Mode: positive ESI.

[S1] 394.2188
{"Mz": [69.0698,81.0697,84.0807,87.0438,95.0854,109.1009,115.0386,120.0441,123.0799,138.0546,195.0987,196.1020,224.2003,315.1920,333.2020,334.2053,350.2289,352.1874,358.1986,376.2081,377.2110,394.2192], "intensity": [0.01,0.01,0.01,0.02,0.02,0.01,0.01,0.09,0.01,0.05,0.25,0.01,0.02,0.02,0.14,0.04,0.02,0.01,0.01,0.28,0.04,1.00], "assignment": ["C5H9+","","C5H10N+","C4H7O2+","C7H11+","","","C7H6NO+","C8H11O+","C7H8NO2+","C9H16NaO3+","","C14H26NO+","C18H28NaO3+ loss of CH5NO3","C18H30NaO4+ loss of CH3NO2","","C18H33NNaO4+ loss of CO2","","","C19H31NNaO5+ loss of H2O","","precursor"]}
Assignment: Likely formula C19H33NO6 ([M+Na]+, ion C19H33NNaO6+). Retention 303 s.

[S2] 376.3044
{"Mz": [67.0542,71.0854,81.0697,93.0696,95.0853,99.0802,107.0853,109.1009,121.1009,133.1010,135.1166,141.1269,145.1008,161.1321,169.1221,277.2155,279.2307,295.2259,296.2296,299.1269,313.2365,317.1377], "intensity": [0.10,0.09,0.23,0.10,0.16,0.16,0.11,0.14,0.11,0.10,0.09,0.12,0.08,0.08,0.10,0.30,0.08,1.00,0.13,0.10,0.47,0.08], "assignment": ["C5H7+","C5H11+","C6H9+","C7H9+","C7H11+","C6H11O+","C8H11+","C8H13+","","","C10H15+","C9H17O+","C11H13+","C12H17+","C10H17O2+","C18H29O2+ loss of C2H13NO3","C18H31O2+ loss of C2H11NO3","C18H31O3+ loss of C2H11NO2","","","C18H33O4+ loss of C2H9NO",""]}
Assignment: Likely formula C20H38O5 ([M+NH4]+, ion C20H42NO5+). Class: Fatty Acyls. Retention 302 s.

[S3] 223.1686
{"Mz": [67.0542,79.0540,81.0697,93.0697,95.0853,107.0852,109.0645,109.1009,121.1008,123.0801,123.1165,131.0852,135.0802,135.1164,145.1008,149.0957,163.1113,163.1476,167.1061,187.1477,205.1582,223.1684], "intensity": [0.28,0.08,0.82,0.16,1.00,0.18,0.07,0.42,0.21,0.05,0.07,0.08,0.05,0.04,0.07,0.10,0.04,0.17,0.05,0.17,0.12,0.27], "assignment": ["C5H7+","C6H7+","C6H9+","C7H9+","C7H11+","C8H11+","C7H9O+","C8H13+","","C8H11O+","C9H15+","","C9H11O+ loss of C5H12O","C10H15+ loss of C4H8O2","C11H13+ loss of C3H10O2","C10H13O+ loss of C4H10O","C11H15O+ loss of C3H8O","C12H19+ loss of C2H4O2","C10H15O2+ loss of C4H8","C14H19+ loss of 2 H2O","C14H21O+ loss of H2O","precursor"]}
Assignment: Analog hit: FA 18:3 | [M+H]+ | delta -56.0626 | -C4H8. Ion C14H23O2+, neutral C14H22O2. Reads as C4H8 fewer (shorter chain). The link is tentative. Retention 303 s.

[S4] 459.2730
{"Mz": [85.0663,95.0871,121.0666,123.0822,173.0956,175.1113,199.1112,213.1269,309.1839,327.1944,335.1997,336.2033,355.1893,365.2093,387.2307,405.2411,406.2444,423.2517,424.2550,441.2612,442.2649,459.2716], "intensity": [0.04,0.04,0.05,0.05,0.07,0.04,0.04,0.05,0.11,0.24,0.26,0.04,0.09,0.04,0.07,0.34,0.07,1.00,0.19,0.29,0.05,0.33], "assignment": ["","","","","C12H13O+","","","C15H17O+","C21H25O2+","C21H27O3+","","","C22H27O4+","C24H29O3+ loss of C3H10O3","C27H31O2+ loss of H8O4","C27H33O3+ loss of 3 H2O","","C27H35O4+ loss of 2 H2O","","C27H37O5+ loss of H2O","","precursor"]}
Assignment: Ion formula C27H39O6+; adduct and structure open. Class: Steroids and steroid derivatives. Retention 304 s.

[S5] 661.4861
{"Mz": [67.0542,69.0699,81.0697,83.0854,93.0696,95.0851,109.1009,119.0852,121.1009,123.1165,125.0957,137.0958,139.1113,155.1062,173.1168,174.1202,277.2158,295.2257,331.1865,351.2153,353.2290,369.1941], "intensity": [0.07,0.01,0.03,0.01,0.01,0.03,0.23,0.03,0.01,0.01,0.01,0.03,0.01,0.29,1.00,0.04,0.04,0.06,0.05,0.02,0.06,0.01], "assignment": ["C5H7+","","","","","","C8H13+","","","","","","","C9H15O2+","C9H17O3+","","C18H29O2+","C18H31O3+","","","",""]}
Assignment: Ion formula C36H69O10+; adduct and structure open. Retention 301 s.

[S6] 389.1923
{"Mz": [79.0540,81.0696,85.0646,93.0697,95.0854,96.0441,107.0853,109.0645,119.0852,133.1009,137.0594,137.0956,161.0957,274.1431,275.2001,293.2108,307.1900,329.1713,330.1742,389.1921], "intensity": [0.01,0.01,0.01,0.01,0.01,0.02,0.01,0.03,0.01,0.01,0.06,0.01,0.02,0.02,0.02,0.01,0.02,0.68,0.10,1.00], "assignment": ["","","","","","","","C7H9O+","","","C8H9O2+","","","","","","","C18H26NaO4+ loss of C2H4O2","","precursor"]}
Assignment: Likely formula C20H30O6 ([M+Na]+, ion C20H30NaO6+). Retention 297 s.

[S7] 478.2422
{"Mz": [67.0542,81.0697,85.0646,95.0853,99.0802,109.0646,109.1009,120.0805,137.0594,155.0851,166.0858,197.1320,215.1424,225.1273,243.1374,351.1938,361.1786,379.1889,397.1994,407.1841,425.1943,443.2050], "intensity": [0.13,0.43,0.18,0.17,0.33,0.48,0.11,1.00,0.77,0.34,0.68,0.23,0.28,0.14,0.30,0.14,0.23,0.20,0.38,0.16,0.35,0.22], "assignment": ["C5H7+","C6H9+","C5H9O+","C7H11+","C6H11O+","C7H9O+","C8H13+","","C8H9O2+","C12H11+","C9H12NO2+","C15H17+","C15H19O+","C16H17O+","C16H19O2+","C23H27O3+","C24H25O3+","C24H27O4+ loss of CH9NO4","C24H29O5+ loss of CH7NO3","C25H27O5+ loss of H9NO3","C25H29O6+ loss of 2 H2O + NH3","C25H31O7+ loss of H2O + NH3"]}
Assignment: Ion formula C25H36NO8+; adduct and structure open. Retention 301 s.

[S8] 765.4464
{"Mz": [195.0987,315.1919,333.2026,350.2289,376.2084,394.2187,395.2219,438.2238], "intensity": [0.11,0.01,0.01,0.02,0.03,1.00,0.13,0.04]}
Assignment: No annotation. Retention 296 s.

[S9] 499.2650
{"Mz": [81.0697,93.0699,95.0852,107.0852,186.0908,188.0690,441.2587,481.2534,482.2565,499.2638], "intensity": [0.01,0.01,0.01,0.01,0.01,0.01,0.01,0.11,0.02,1.00], "assignment": ["C6H9+","C7H9+","C7H11+","C8H11+","","","C25H38NaO5+ loss of C2H2O2","C27H38NaO6+ loss of H2O","","precursor"]}
Assignment: Ion formula C27H40NaO7+; adduct and structure open. Retention 305 s.
Possible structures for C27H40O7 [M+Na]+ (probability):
- 12% lucidenic acid C, CC(CCC(=O)O)C1CC(=O)C2(C)C3=C(C(=O)C(O)C12C)C1(C)CCC(O)C(C)(C)C1CC3O
- 88% other

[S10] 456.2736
{"Mz": [69.0698,71.0854,81.0697,83.0853,93.0697,95.0853,107.0852,109.0646,109.1009,111.0802,121.1009,123.1165,173.0957,189.0907,259.1317,279.1368,281.1533,437.2668,438.2638,439.2492,439.2808,456.2734], "intensity": [0.03,0.05,0.09,0.03,0.03,0.05,0.04,0.03,0.03,0.03,0.03,0.05,0.03,0.04,0.04,0.03,0.03,0.03,0.16,0.03,0.03,1.00], "assignment": ["C5H9+","C5H11+","C6H9+","C6H11+","C7H9+","C7H11+","C8H11+","C7H9O+","C8H13+","C7H11O+","","C9H15+","C12H13O+","C12H13O2+","C16H19O3+","C19H19O2+","C19H21O2+","","C27H36NO4+ loss of H2O","","","precursor"]}
Assignment: Ion formula probably C27H38NO5+. Retention 295 s.

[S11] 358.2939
{"Mz": [62.0601,67.0542,71.0854,81.0697,83.0853,85.1010,93.0697,95.0853,99.0802,107.0853,109.1009,113.0958,121.1009,135.1165,147.1164,228.1953,240.1954,261.2207,279.2310,322.2730,323.2759,340.2834], "intensity": [1.00,0.07,0.04,0.13,0.03,0.04,0.04,0.14,0.04,0.04,0.06,0.05,0.04,0.03,0.03,0.03,0.04,0.04,0.05,0.69,0.07,0.18], "assignment": ["C2H8NO+","C5H7+","C5H11+","C6H9+","","C6H13+","","C7H11+","C6H11O+","","C8H13+","C7H13O+","","","","","","","C18H31O2+ loss of C2H9NO2","C20H36NO2+ loss of 2 H2O","","C20H38NO3+ loss of H2O"]}
Assignment: Ion formula C20H40NO4+; adduct and structure open. Class: Organonitrogen compounds. Retention 303 s.

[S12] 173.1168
{"Mz": [55.0544,57.0337,57.0701,59.0493,67.0542,68.0575,71.0490,81.0697,83.0853,85.0646,91.0540,93.0697,95.0853,109.1010,110.1043,111.0802,119.0853,131.0853,137.0959,145.1009,155.1063,173.1169], "intensity": [0.03,0.02,0.02,0.07,0.72,0.03,0.03,0.08,0.09,0.03,0.04,0.03,0.05,1.00,0.06,0.03,0.06,0.04,0.04,0.02,0.04,0.13], "assignment": ["","","","C3H7O+","C5H7+","","","C6H9+ loss of C3H8O3","C6H11+ loss of C3H6O3","","","","C7H11+ loss of C2H6O3","C8H13+ loss of CH2O2 + H2O","","","C9H11+ loss of 3 H2O","","","","","precursor"]}
Assignment: Ion formula C9H17O3+; adduct and structure open. Retention 294 s.

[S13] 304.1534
{"Mz": [69.0334,81.0697,95.0853,107.0851,113.0594,158.0596,162.0543,186.0544,198.0545,200.0701,201.0903,212.0700,240.1376,241.1396,243.1374,244.1413,258.1476,268.1325,269.1355,286.1431,287.1436,304.1541], "intensity": [0.01,0.01,0.01,0.01,0.32,0.03,0.02,0.02,0.02,0.04,0.02,0.05,0.14,0.01,0.05,0.01,0.01,1.00,0.11,0.35,0.03,0.29], "assignment": ["","","","","C6H9O2+","","","","","","","","C16H18NO+ loss of CH2O2 + H2O","","C16H19O2+ loss of CH3NO2","","","C17H18NO2+ loss of 2 H2O","","C17H20NO3+ loss of H2O","","precursor"]}
Assignment: Ion formula C17H22NO4+; adduct and structure open. Retention 304 s.

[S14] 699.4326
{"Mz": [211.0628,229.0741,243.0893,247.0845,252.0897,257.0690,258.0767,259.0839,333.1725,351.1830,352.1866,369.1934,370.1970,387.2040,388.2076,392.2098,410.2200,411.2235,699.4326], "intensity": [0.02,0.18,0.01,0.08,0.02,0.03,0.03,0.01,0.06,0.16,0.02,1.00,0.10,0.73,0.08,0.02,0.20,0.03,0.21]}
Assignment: No annotation. Retention 300 s.

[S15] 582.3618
{"Mz": [81.0698,85.0282,93.0696,95.0854,107.0854,109.1010,119.0852,121.1008,133.1009,135.1166,147.1165,149.1320,161.1321,163.1478,201.1632,215.1790,231.1375,349.2517,367.2620,385.2726,386.2755,403.2834], "intensity": [0.14,0.13,0.12,0.22,0.17,0.13,0.12,0.20,0.10,0.18,0.12,0.14,0.10,0.09,0.12,0.12,0.14,0.17,0.50,1.00,0.13,0.24], "assignment": ["C6H9+","C4H5O2+","C7H9+","C7H11+","C8H11+","C8H13+","C9H11+","","","C10H15+","C11H15+","C11H17+","C12H17+","C12H19+","C15H21+","C16H23+","C15H19O2+","","","C25H37O3+","","C25H39O4+"]}
Assignment: Likely formula C31H48O9 ([M+NH4]+, ion C31H52NO9+). Retention 295 s.

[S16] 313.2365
{"Mz": [67.0542,69.0698,71.0854,81.0697,83.0853,93.0696,95.0853,97.1009,99.0802,107.0853,109.1009,121.1009,125.0958,127.1114,135.1165,141.1270,151.1114,161.1320,163.1113,169.1218,277.2153,295.2258], "intensity": [0.20,0.11,0.41,0.19,0.13,0.15,0.16,0.13,0.48,0.15,0.19,0.12,0.12,0.15,0.18,0.57,0.14,0.14,0.16,0.29,0.65,1.00], "assignment": ["C5H7+","C5H9+","C5H11+","C6H9+","C6H11+","C7H9+","C7H11+","C7H13+","C6H11O+","C8H11+","C8H13+","","C8H13O+","C8H15O+","C10H15+","","C10H15O+","C12H17+","C11H15O+","C10H17O2+","C18H29O2+ loss of 2 H2O","C18H31O3+ loss of H2O"]}
Assignment: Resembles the [M+H]+ spectrum of FA 18:2;O (m/z 297.2424); the precursor differs by +O. Ion C18H33O4+, neutral C18H32O4. Most simply an extra oxygen (hydroxylated or oxidized form), position undetermined. The formula is firmer than the structure. Retention 300 s.

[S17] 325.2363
{"Mz": [67.0542,81.0697,85.0646,93.0697,95.0853,97.0646,99.0802,109.0645,119.0853,133.1009,135.1165,137.0594,137.0957,147.1164,161.0957,165.0906,271.1687,275.1997,289.1794,289.2155,307.1902,308.1931], "intensity": [0.16,0.61,0.20,0.23,0.23,0.14,0.36,0.57,0.20,0.24,0.16,1.00,0.14,0.14,0.22,0.14,0.16,0.13,0.30,0.14,0.71,0.25], "assignment": ["C5H7+","C6H9+","C5H9O+","C7H9+","C7H11+","C6H9O+","C6H11O+","C7H9O+","C9H11+","","C10H15+","C8H9O2+","C9H13O+","C11H15+","C11H13O+","C10H13O2+","","C18H27O2+ loss of CH6O2","","C19H29O2+ loss of 2 H2O","",""]}
Assignment: Ion formula C19H33O4+; adduct and structure open. Retention 294 s.

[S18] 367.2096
{"Mz": [79.0540,81.0697,85.0646,91.0540,93.0696,95.0489,95.0853,97.0645,109.0645,119.0852,121.0644,133.1008,137.0594,137.0956,143.0851,147.0800,161.0956,271.1686,289.1789,307.1894,308.1924,367.2062], "intensity": [0.11,0.16,0.19,0.08,0.15,0.07,0.11,0.12,0.62,0.17,0.14,0.14,1.00,0.14,0.08,0.06,0.35,0.11,0.19,0.69,0.07,0.19], "assignment": ["C6H7+","C6H9+","C5H9O+","C7H7+","C7H9+","C6H7O+","C7H11+","C6H9O+","C7H9O+","C9H11+","C8H9O+","","C8H9O2+","C9H13O+","C11H11+","C10H11O+","C11H13O+","C18H23O2+ loss of C2H8O4","C18H25O3+ loss of C2H6O3","C18H27O4+ loss of C2H4O2","","precursor"]}
Assignment: Ion formula C20H31O6+; adduct and structure open. Retention 305 s.

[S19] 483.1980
{"Mz": [81.0697,84.0804,93.0698,95.0854,107.0850,151.1114,180.0657,235.0930,244.2063,272.1251,292.1889,293.2138,314.1354,329.1713,330.1748,411.1759,411.2146,421.1967,439.2092,465.1790,466.2171,483.1982], "intensity": [0.01,0.01,0.01,0.01,0.01,0.01,0.01,0.01,0.01,0.04,0.01,0.01,0.03,0.68,0.06,0.01,0.01,0.01,0.03,0.01,0.02,1.00], "assignment": ["","","","","","","","","","","","","","C18H26NaO4+","","","","","C24H32NaO6+ loss of CO2","","","precursor"]}
Assignment: Likely formula C25H32O8 ([M+Na]+, ion C25H32NaO8+). Retention 301 s.

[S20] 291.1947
{"Mz": [55.0544,67.0542,79.0541,81.0697,83.0853,91.0540,93.0697,95.0853,97.1010,105.0697,107.0853,117.0696,119.0853,125.0958,131.0852,135.0801,145.1008,147.0801,161.0956,249.1479,273.1843,291.1948], "intensity": [0.13,0.17,0.19,0.41,0.22,0.12,0.21,0.45,0.15,0.15,0.16,0.15,0.45,0.15,0.19,0.12,0.28,0.32,0.20,0.15,0.55,1.00], "assignment": ["C4H7+","C5H7+","C6H7+","C6H9+","C6H11+","C7H7+","C7H9+","C7H11+","C7H13+","C8H9+","C8H11+","C9H9+","C9H11+","C8H13O+","C10H11+","C9H11O+","C11H13+","C10H11O+","C11H13O+","","C18H25O2+ loss of H2O","precursor"]}
Assignment: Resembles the [M+H-2H2O]+ spectrum of FA 18:2;O3 (m/z 293.2111); the precursor differs by -H2. Ion formula C18H27O3+. The link is tentative. Retention 304 s.

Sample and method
Source: Alternaria
MS platform: Q Exactive
This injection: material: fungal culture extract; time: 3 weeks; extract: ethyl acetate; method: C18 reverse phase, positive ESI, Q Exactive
Dataset: Chemical and Genetic Fungal Diversity
Tags: LCMS, ALTERNARIA
